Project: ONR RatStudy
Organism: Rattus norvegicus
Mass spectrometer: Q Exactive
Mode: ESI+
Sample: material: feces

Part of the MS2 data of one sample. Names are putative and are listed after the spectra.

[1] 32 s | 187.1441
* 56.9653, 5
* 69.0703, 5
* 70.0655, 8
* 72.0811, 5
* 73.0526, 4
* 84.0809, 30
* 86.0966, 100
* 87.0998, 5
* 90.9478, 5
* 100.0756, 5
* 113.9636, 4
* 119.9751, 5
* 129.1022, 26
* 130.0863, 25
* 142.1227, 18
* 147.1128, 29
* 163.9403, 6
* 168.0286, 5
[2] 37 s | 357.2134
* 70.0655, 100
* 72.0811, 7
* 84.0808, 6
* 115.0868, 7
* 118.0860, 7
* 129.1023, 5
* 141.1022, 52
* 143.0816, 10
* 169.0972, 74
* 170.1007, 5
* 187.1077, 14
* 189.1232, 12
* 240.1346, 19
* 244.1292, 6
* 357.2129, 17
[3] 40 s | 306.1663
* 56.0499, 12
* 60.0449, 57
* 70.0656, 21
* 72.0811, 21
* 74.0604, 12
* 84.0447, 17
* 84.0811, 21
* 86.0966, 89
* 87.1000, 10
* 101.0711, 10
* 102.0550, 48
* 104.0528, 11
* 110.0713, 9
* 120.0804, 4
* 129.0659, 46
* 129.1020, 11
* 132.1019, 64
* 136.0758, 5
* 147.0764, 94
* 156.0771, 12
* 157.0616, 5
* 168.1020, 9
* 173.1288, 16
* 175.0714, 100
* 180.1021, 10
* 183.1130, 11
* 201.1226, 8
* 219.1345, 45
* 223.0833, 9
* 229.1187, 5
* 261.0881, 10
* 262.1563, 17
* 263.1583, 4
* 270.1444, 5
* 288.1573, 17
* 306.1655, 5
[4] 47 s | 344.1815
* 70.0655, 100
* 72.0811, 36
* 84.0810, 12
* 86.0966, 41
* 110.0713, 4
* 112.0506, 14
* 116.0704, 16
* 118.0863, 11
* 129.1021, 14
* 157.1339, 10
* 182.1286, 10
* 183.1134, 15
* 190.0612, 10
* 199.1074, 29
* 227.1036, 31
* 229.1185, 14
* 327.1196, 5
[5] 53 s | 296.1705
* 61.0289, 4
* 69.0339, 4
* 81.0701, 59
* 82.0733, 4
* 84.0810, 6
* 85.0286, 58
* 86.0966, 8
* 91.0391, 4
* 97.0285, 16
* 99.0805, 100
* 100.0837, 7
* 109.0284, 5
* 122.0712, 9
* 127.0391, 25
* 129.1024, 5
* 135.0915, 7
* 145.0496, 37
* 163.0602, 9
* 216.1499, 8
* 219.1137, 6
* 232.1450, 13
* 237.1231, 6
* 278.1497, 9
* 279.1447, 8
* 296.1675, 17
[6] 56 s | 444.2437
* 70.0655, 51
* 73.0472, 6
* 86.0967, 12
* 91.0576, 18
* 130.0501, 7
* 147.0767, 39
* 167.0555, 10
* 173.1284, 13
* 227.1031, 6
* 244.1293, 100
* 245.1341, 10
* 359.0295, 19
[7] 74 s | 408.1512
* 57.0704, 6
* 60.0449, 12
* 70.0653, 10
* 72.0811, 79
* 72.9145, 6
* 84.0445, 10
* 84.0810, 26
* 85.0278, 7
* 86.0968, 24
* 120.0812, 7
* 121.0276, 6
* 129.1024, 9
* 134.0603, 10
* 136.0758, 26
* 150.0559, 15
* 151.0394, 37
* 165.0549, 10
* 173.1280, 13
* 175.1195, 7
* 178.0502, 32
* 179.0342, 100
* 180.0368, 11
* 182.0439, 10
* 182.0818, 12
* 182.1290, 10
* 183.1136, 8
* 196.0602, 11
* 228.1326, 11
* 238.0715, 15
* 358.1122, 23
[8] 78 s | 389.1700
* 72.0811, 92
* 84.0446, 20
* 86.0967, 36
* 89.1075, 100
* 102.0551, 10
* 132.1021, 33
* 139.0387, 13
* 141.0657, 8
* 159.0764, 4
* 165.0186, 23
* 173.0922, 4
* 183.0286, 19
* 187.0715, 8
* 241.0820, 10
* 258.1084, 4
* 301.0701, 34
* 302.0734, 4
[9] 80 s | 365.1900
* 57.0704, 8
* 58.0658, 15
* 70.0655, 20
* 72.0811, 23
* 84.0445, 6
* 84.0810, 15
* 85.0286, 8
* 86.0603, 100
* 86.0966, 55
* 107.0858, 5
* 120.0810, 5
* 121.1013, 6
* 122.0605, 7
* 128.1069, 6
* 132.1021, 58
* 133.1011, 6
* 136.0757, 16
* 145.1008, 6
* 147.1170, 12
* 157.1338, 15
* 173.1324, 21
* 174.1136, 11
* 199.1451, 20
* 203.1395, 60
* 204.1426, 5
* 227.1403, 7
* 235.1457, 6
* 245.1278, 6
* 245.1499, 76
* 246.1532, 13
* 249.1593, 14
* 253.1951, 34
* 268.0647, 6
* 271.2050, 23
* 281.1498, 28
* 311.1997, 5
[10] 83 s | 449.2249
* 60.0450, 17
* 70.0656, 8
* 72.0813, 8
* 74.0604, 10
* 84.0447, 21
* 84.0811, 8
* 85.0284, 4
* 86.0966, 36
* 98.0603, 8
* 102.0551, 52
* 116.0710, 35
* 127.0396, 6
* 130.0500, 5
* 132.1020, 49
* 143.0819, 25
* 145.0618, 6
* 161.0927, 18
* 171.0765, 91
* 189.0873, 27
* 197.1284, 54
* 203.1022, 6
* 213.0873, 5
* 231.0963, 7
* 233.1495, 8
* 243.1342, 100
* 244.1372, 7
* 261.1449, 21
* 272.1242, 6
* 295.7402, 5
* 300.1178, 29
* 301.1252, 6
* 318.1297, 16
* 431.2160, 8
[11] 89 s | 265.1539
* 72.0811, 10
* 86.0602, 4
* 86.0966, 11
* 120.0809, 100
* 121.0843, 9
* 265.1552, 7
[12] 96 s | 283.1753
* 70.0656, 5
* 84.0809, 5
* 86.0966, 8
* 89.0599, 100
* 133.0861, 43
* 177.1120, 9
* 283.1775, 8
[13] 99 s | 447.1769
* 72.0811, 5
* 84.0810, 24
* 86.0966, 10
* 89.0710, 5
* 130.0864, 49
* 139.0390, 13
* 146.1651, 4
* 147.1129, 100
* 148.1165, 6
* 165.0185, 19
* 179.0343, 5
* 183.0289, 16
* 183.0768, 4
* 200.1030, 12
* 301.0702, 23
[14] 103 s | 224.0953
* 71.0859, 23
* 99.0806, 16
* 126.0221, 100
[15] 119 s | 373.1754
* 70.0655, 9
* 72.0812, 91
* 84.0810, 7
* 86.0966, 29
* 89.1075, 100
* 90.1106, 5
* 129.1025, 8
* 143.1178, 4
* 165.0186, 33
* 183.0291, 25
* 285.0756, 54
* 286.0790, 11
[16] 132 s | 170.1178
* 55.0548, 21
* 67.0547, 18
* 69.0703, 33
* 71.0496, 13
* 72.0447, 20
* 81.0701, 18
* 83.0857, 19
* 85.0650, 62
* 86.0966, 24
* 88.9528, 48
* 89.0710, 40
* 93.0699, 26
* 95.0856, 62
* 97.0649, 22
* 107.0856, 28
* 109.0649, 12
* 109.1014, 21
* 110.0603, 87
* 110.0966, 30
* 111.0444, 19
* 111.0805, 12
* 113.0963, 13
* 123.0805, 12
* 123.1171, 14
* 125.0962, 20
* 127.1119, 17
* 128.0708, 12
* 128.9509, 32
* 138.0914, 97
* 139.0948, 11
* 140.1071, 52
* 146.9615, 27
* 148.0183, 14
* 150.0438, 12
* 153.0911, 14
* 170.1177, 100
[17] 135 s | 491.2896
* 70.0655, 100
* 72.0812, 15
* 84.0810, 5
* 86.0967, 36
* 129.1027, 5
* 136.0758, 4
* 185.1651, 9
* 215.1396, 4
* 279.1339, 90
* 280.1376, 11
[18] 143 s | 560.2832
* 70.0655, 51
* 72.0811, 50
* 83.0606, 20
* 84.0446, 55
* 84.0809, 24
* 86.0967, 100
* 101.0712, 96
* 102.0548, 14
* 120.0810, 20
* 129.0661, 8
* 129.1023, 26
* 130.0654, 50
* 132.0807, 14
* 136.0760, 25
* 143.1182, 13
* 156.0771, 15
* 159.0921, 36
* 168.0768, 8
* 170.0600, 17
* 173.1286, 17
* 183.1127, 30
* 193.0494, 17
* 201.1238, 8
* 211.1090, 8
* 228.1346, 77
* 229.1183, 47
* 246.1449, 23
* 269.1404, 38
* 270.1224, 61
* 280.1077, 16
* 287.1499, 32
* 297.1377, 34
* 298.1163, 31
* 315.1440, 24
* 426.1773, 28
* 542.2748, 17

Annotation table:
1 (187.1441): The ion is C9H19N2O2+. Possibly formed in the source.
Annotated peaks: 69.0703: C5H9+; 70.0655: C4H8N+; 72.0811: C4H10N+; 84.0809: C5H10N+; 86.0966: C5H12N+; 100.0756: C5H10NO+ (loss of C4H9NO); 129.1022: C6H13N2O+ (loss of C3H6O); 130.0863: C6H12NO2+ (loss of C3H7N); 142.1227: C8H16NO+ (loss of CH3NO); 147.1128: C6H15N2O2+ (loss of C3H4)
2 (357.2134): Likely formula C16H28N4O5 ([M+H]+, ion C16H29N4O5+). Likely class: Polypeptides.
Annotated peaks: 70.0655: C4H8N+; 72.0811: C4H10N+; 84.0808: C5H10N+; 115.0868: C5H11N2O+; 118.0860: C5H12NO2+; 129.1023: C6H13N2O+; 141.1022: C7H13N2O+; 143.0816: C6H11N2O2+; 169.0972: C8H13N2O2+; 187.1077: C8H15N2O3+; 189.1232: C8H17N2O3+; 240.1346: C11H18N3O3+; 244.1292: C10H18N3O4+; 357.2129: C16H29N4O5+ precursor
Possible structures for C16H28N4O5 [M+H]+ (probability): CC(NC(=O)C(C)NC(=O)C1CCCN1)C(=O)NC(C(=O)O)C(C)C (in silico) 0.22; none of these 0.78
3 (306.1663): Likely formula C12H23N3O6 ([M+H]+, ion C12H24N3O6+). Likely class: Polypeptides. Estimated probability 0.97.
Annotated peaks: 56.0499: C3H6N+; 60.0449: C2H6NO+; 70.0656: C4H8N+; 72.0811: C4H10N+; 74.0604: C3H8NO+; 84.0447: C4H6NO+; 84.0811: C5H10N+; 86.0966: C5H12N+; 101.0711: C4H9N2O+; 102.0550: C4H8NO2+; 110.0713: C5H8N3+; 120.0804: C8H10N+; 129.0659: C5H9N2O2+; 129.1020: C6H13N2O+; 132.1019: C6H14NO2+; 136.0758: C8H10NO+; 147.0764: C5H11N2O3+; 156.0771: C6H10N3O2+; 157.0616: C6H9N2O3+; 168.1020: C9H14NO2+; 173.1288: C8H17N2O2+; 175.0714: C6H11N2O4+; 180.1021: C10H14NO2+; 183.1130: C9H15N2O2+; 201.1226: C9H17N2O3+; 219.1345: C9H19N2O4+ (loss of C3H5NO2); 229.1187: C10H17N2O4+ (loss of C2H7NO2); 270.1444: C12H20N3O4+ (loss of 2 H2O); 288.1573: C12H22N3O5+ (loss of H2O); 306.1655: C12H24N3O6+ precursor
Possible structures for C12H23N3O6 [M+H]+ (probability): Ser-Ser-Leu, CC(C)CC(NC(=O)C(CO)NC(=O)C(N)CO)C(=O)O 0.49; Ser-Ser-Ile, CCC(C)C(NC(=O)C(CO)NC(=O)C(N)CO)C(=O)O 0.10; none of these 0.41
4 (344.1815): Likely formula C15H25N3O6 ([M+H]+, ion C15H26N3O6+).
Annotated peaks: 70.0655: C4H8N+; 72.0811: C4H10N+; 84.0810: C5H10N+; 86.0966: C5H12N+; 110.0713: C5H8N3+; 112.0506: C4H6N3O+; 116.0704: C5H10NO2+; 118.0863: C5H12NO2+; 129.1021: C6H13N2O+; 157.1339: C8H17N2O+; 182.1286: C9H16N3O+; 183.1134: C9H15N2O2+; 199.1074: C9H15N2O3+; 227.1036: C10H15N2O4+; 229.1185: C10H17N2O4+
5 (296.1705): Likely formula C12H22O7 ([M+NH4]+, ion C12H26NO7+). Estimated probability 0.97.
Annotated peaks: 61.0289: C2H5O2+; 69.0339: C4H5O+; 81.0701: C6H9+; 85.0286: C4H5O2+; 91.0391: C3H7O3+; 97.0285: C5H5O2+; 99.0805: C6H11O+; 109.0284: C6H5O2+; 127.0391: C6H7O3+; 145.0496: C6H9O4+; 163.0602: C6H11O5+; 279.1447: C12H23O7+ (loss of NH3); 296.1675: C12H26NO7+ precursor
Possible structures for C12H22O7 [M+NH4]+ (probability): OCC1OC(OC2CCC(O)CC2)C(O)C(O)C1O 0.06; OCC1OC(OC2CCCCC2O)C(O)C(O)C1O (in silico) 0.04; none of these 0.90
6 (444.2437): Likely formula C19H33N5O7 ([M+H]+, ion C19H34N5O7+). Estimated probability 0.99.
Annotated peaks: 70.0655: C4H8N+; 86.0967: C5H12N+; 130.0501: C5H8NO3+; 147.0767: C5H11N2O3+; 173.1284: C8H17N2O2+; 227.1031: C10H15N2O4+; 244.1293: C10H18N3O4+
Possible structures for C19H33N5O7 [M+H]+ (probability): CCC(C)C(NC(=O)C(N)CO)C(=O)N1CCCC1C(=O)NC(CCC(N)=O)C(=O)O (in silico) 0.07; CC(C)CC(NC(=O)C(N)CO)C(=O)N1CCCC1C(=O)NC(CCC(N)=O)C(=O)O (in silico) 0.05; none of these 0.88
7 (408.1512): Likely formula C16H25NO11 ([M+H]+, ion C16H26NO11+). Likely class: Organooxygen compounds. Estimated probability 0.92.
Annotated peaks: 57.0704: C4H9+; 60.0449: C2H6NO+; 70.0653: C4H8N+; 72.0811: C4H10N+; 84.0445: C4H6NO+; 84.0810: C5H10N+; 85.0278: C4H5O2+; 86.0968: C5H12N+; 120.0812: C8H10N+; 121.0276: C7H5O2+; 134.0603: C8H8NO+; 136.0758: C8H10NO+; 150.0559: C8H8NO2+; 151.0394: C8H7O3+; 165.0549: C9H9O3+; 178.0502: C9H8NO3+; 179.0342: C9H7O4+; 182.0439: C8H8NO4+; 182.0818: C9H12NO3+; 196.0602: C9H10NO4+; 358.1122: C15H20NO9+ (loss of CH6O2)
Possible structures for C16H25NO11 [M+H]+ (probability): COC1(C(=O)O)CC(O)C(NC(C)=O)C(C(OC(C)=O)C(O)COC(C)=O)O1 (in silico) 0.06; COC1(C(=O)O)CC(OC(C)=O)C(NC(C)=O)C(C(O)C(O)COC(C)=O)O1 0.03; COC(COC(C)=O)C(OC(C)=O)C1OC(O)(C(=O)O)CC(O)C1NC(C)=O (in silico) 0.03; none of these 0.88
8 (389.1700): Likely formula C20H24N2O6 ([M+H]+, ion C20H25N2O6+). Estimated probability 0.97.
Annotated peaks: 72.0811: C4H10N+; 84.0446: C4H6NO+; 86.0967: C5H12N+; 89.1075: C4H13N2+; 102.0551: C4H8NO2+; 132.1021: C6H14NO2+; 139.0387: C7H7O3+; 141.0657: C6H9N2O2+; 159.0764: C6H11N2O3+; 165.0186: C8H5O4+; 173.0922: C7H13N2O3+; 183.0286: C8H7O5+; 187.0715: C7H11N2O4+; 241.0820: C10H13N2O5+; 301.0701: C16H13O6+ (loss of C4H12N2)
9 (365.1900): Likely formula C15H28N2O8 ([M+H]+, ion C15H29N2O8+). Likely class: Carboxylic acids and derivatives. Estimated probability 0.90.
Annotated peaks: 57.0704: C4H9+; 58.0658: C3H8N+; 70.0655: C4H8N+; 72.0811: C4H10N+; 84.0445: C4H6NO+; 84.0810: C5H10N+; 85.0286: C4H5O2+; 86.0603: C4H8NO+; 86.0966: C5H12N+; 107.0858: C8H11+; 120.0810: C8H10N+; 121.1013: C9H13+; 122.0605: C7H8NO+; 128.1069: C7H14NO+; 132.1021: C6H14NO2+; 133.1011: C10H13+; 136.0757: C8H10NO+; 145.1008: C11H13+; 147.1170: C11H15+; 157.1338: C8H17N2O+; 173.1324: C13H17+; 174.1136: C8H16NO3+; 199.1451: C10H19N2O2+; 203.1395: C9H19N2O3+; 227.1403: C11H19N2O3+; 235.1457: C13H19N2O2+; 245.1278: C14H17N2O2+; 245.1499: C11H21N2O4+; 249.1593: C14H21N2O2+; 281.1498: C14H21N2O4+ (loss of CH8O4)
10 (449.2249): Likely formula C18H32N4O9 ([M+H]+, ion C18H33N4O9+). Estimated probability 0.95.
Annotated peaks: 60.0450: C2H6NO+; 70.0656: C4H8N+; 72.0813: C4H10N+; 74.0604: C3H8NO+; 84.0447: C4H6NO+; 84.0811: C5H10N+; 85.0284: C4H5O2+; 86.0966: C5H12N+; 98.0603: C5H8NO+; 102.0551: C4H8NO2+; 116.0710: C5H10NO2+; 127.0396: C6H7O3+; 130.0500: C5H8NO3+; 132.1020: C6H14NO2+; 143.0819: C6H11N2O2+; 145.0618: C5H9N2O3+; 161.0927: C6H13N2O3+; 171.0765: C7H11N2O3+; 189.0873: C7H13N2O4+; 197.1284: C10H17N2O2+; 203.1022: C8H15N2O4+; 213.0873: C9H13N2O4+; 233.1495: C10H21N2O4+; 243.1342: C11H19N2O4+; 261.1449: C11H21N2O5+; 272.1242: C11H18N3O5+; 300.1178: C12H18N3O6+; 301.1252: C9H21N2O9+; 318.1297: C12H20N3O7+; 431.2160: C18H31N4O8+ (loss of H2O)
Possible structures for C18H32N4O9 [M+H]+ (probability): CC(C)CC(NC(=O)C(CCC(=O)O)NC(=O)C(NC(=O)C(N)CO)C(C)O)C(=O)O (in silico) 0.12; CCC(C)C(NC(=O)C(CCC(=O)O)NC(=O)C(NC(=O)C(N)CO)C(C)O)C(=O)O (in silico) 0.03; none of these 0.85
11 (265.1539): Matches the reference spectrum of Phenylalanylvaline. Formula C14H20N2O3, ion [M+H]+, structure c1cccc(CC(N)C(=O)NC(C(=O)O)C(C)C)c1. Class: Carboxylic acids and derivatives.
Annotated peaks: 72.0811: C4H10N+ valine immonium; 86.0966: C5H12N+; 120.0809: C8H10N+ phenylalanine immonium; 265.1552: C14H21N2O3+ precursor
12 (283.1753): Hexaethylene glycol, C12H26O7, [M+H]+, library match (level 2). SMILES OCCOCCOCCOCCOCCOCCO Stereochemistry is not determined.
Annotated peaks: 89.0599: C4H9O2+ from *CCOCCO; 133.0861: C6H13O3+ from *CCOCCOCCO; 177.1120: C8H17O4+ from *CCOCCOCCOCCO; 283.1775: C12H27O7+ precursor
13 (447.1769): Likely formula C22H26N2O8 ([M+H]+, ion C22H27N2O8+).
Annotated peaks: 72.0811: C4H10N+; 84.0810: C5H10N+; 86.0966: C5H12N+; 89.0710: C3H9N2O+; 130.0864: C6H12NO2+; 139.0390: C7H7O3+; 147.1129: C6H15N2O2+; 165.0185: C8H5O4+; 179.0343: C9H7O4+; 183.0289: C8H7O5+; 183.0768: C8H11N2O3+; 301.0702: C16H13O6+
14 (224.0953): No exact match. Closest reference: Tau-C5:0, CCCCC(=O)NCCS(=O)(=O)O ([M+H]+ 210.0795), shifted by +14.0157 (+CH2). 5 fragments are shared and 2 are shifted. Likely C8H17NO4S, observed as [M+H]+. Most simply one more CH2 (methylated form or homolog), position undetermined.
Annotated peaks: 71.0859: C5H11+; 99.0806: C6H11O+; 126.0221: C2H8NO3S+ (loss of C6H10O)
15 (373.1754): Likely formula C20H24N2O5 ([M+H]+, ion C20H25N2O5+). Likely class: Flavonoids. Estimated probability 0.96.
Annotated peaks: 70.0655: C4H8N+; 72.0812: C4H10N+; 84.0810: C5H10N+; 86.0966: C5H12N+; 89.1075: C4H13N2+; 129.1025: C6H13N2O+; 143.1178: C7H15N2O+; 165.0186: C8H5O4+; 183.0291: C8H7O5+; 285.0756: C16H13O5+ (loss of C4H12N2)
Possible structures for C20H24N2O5 [M+H]+ (probability): NCCCCNCc1c(O)cc2c(c1O)C(=O)CC(c1ccc(O)cc1)O2 (in silico) 0.12; none of these 0.88
16 (170.1178): The ion is C9H16NO2+. Estimated probability 0.93.
Annotated peaks: 55.0548: C4H7+; 67.0547: C5H7+; 69.0703: C5H9+; 71.0496: C4H7O+ (loss of C5H9NO); 72.0447: C3H6NO+ (loss of C6H10O); 81.0701: C6H9+ (loss of C3H7NO2); 83.0857: C6H11+ (loss of C3H5NO2); 85.0650: C5H9O+ (loss of C4H7NO); 86.0966: C5H12N+ (loss of C4H4O2); 93.0699: C7H9+ (loss of C2H7NO2); 95.0856: C7H11+ (loss of C2H5NO2); 97.0649: C6H9O+ (loss of C3H7NO); 107.0856: C8H11+ (loss of CH5NO2); 109.0649: C7H9O+ (loss of C2H7NO); 109.1014: C8H13+ (loss of CH3NO2); 110.0603: C6H8NO+ (loss of C3H8O); 110.0966: C7H12N+ (loss of C2H4O2); 111.0444: C6H7O2+ (loss of C3H9N); 111.0805: C7H11O+ (loss of C2H5NO); 113.0963: C7H13O+ (loss of C2H3NO); 123.0805: C8H11O+ (loss of CH5NO); 125.0962: C8H13O+ (loss of CH3NO); 127.1119: C8H15O+ (loss of HNCO); 128.0708: C6H10NO2+ (loss of C3H6); 138.0914: C8H12NO+ (loss of CH4O); 140.1071: C8H14NO+ (loss of CH2O); 153.0911: C9H13O2+ (loss of NH3); 170.1177: C9H16NO2+ precursor
17 (491.2896): Likely formula C25H38N4O6 ([M+H]+, ion C25H39N4O6+). Estimated probability 0.99.
Annotated peaks: 70.0655: C4H8N+; 72.0812: C4H10N+; 84.0810: C5H10N+; 86.0967: C5H12N+; 129.1027: C6H13N2O+; 136.0758: C8H10NO+; 185.1651: C10H21N2O+; 215.1396: C10H19N2O3+; 279.1339: C14H19N2O4+
Possible structures for C25H38N4O6 [M+H]+ (probability): CCC(C)C(N)C(=O)NC(C(=O)N1CCCC1C(=O)NC(Cc1ccc(O)cc1)C(=O)O)C(C)C (in silico) 0.08; CCC(C)C(NC(=O)C(N)C(C)C)C(=O)N1CCCC1C(=O)NC(Cc1ccc(O)cc1)C(=O)O (in silico) 0.03; none of these 0.89
18 (560.2832): Likely formula C26H37N7O7 ([M+H]+, ion C26H38N7O7+). Likely class: Polypeptides. Estimated probability 0.97.
Annotated peaks: 70.0655: C4H8N+; 72.0811: C4H10N+; 83.0606: C4H7N2+; 84.0446: C4H6NO+; 84.0809: C5H10N+; 86.0967: C5H12N+; 101.0712: C4H9N2O+; 102.0548: C4H8NO2+; 120.0810: C8H10N+; 129.0661: C5H9N2O2+; 129.1023: C6H13N2O+; 130.0654: C9H8N+; 132.0807: C9H10N+; 136.0760: C8H10NO+; 143.1182: C7H15N2O+; 156.0771: C6H10N3O2+; 159.0921: C10H11N2+; 168.0768: C7H10N3O2+; 170.0600: C11H8NO+; 173.1286: C8H17N2O2+; 183.1127: C9H15N2O2+; 193.0494: C10H9O4+; 201.1238: C9H17N2O3+; 211.1090: C10H15N2O3+; 228.1346: C10H18N3O3+; 229.1183: C10H17N2O4+; 280.1077: C16H14N3O2+; 297.1377: C21H17N2+; 426.1773: C21H24N5O5+; 542.2748: C26H36N7O6+ (loss of H2O)
Possible structures for C26H37N7O7 [M+H]+ (probability): CC(C)C(NC(=O)C(CCC(N)=O)NC(=O)C(Cc1c[nH]c2ccccc12)NC(=O)C(N)CCC(N)=O)C(=O)O (in silico) 0.18; none of these 0.82
